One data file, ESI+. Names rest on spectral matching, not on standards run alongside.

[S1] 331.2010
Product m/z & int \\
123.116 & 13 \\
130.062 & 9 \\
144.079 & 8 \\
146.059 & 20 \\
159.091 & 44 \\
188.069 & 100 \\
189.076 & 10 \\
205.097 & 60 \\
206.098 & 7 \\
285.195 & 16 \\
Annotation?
[M+H]+ of C19H26N2O3. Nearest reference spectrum Trp-C8:0, CCCCCCCC(=O)NC(Cc1c[nH]c2ccccc12)C(=O)O; the fit is partial, so an isomer is as likely. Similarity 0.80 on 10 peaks. RT 3.7 min.

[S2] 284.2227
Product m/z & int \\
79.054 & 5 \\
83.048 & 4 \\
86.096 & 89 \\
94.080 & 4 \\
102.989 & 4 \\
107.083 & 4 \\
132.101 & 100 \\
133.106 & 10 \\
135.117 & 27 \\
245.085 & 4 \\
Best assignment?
The ion is C16H30NO3+. Likely class: Carboxylic acids and derivatives. RT 4.1 min.

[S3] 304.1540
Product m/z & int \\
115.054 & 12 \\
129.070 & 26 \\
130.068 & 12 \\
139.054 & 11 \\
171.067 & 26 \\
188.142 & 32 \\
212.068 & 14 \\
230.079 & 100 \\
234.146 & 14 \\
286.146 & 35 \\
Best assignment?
The ion is C17H22NO4+. RT 3.1 min.
Candidates for C17H21NO4 [M+H]+, with the chance of each: Hydromorphinol, CN1CCC23c4c5ccc(O)c4OC2C(O)CCC3(O)C1C5, p=0.07; CCc1cc2c(cc1=COCC(C)C)NC=C(C(=O)O)C=2O, p=0.05; CCC1C=c2c([nH]cc(C(=O)O)c2=O)=CC1=COCC(C)C, p=0.05; other, p=0.83

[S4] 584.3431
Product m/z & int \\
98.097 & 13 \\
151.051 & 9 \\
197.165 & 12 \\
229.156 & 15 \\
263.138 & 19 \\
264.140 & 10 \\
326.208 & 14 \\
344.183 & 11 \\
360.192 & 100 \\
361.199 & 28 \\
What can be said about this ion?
Ion C31H46N5O6+, likely [M+H]+ of C31H45N5O6; structure open. RT 3.0 min.

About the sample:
Instrument: maXis
Run type: blank
Method: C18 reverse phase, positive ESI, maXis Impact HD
Data set: HMP cultures full set
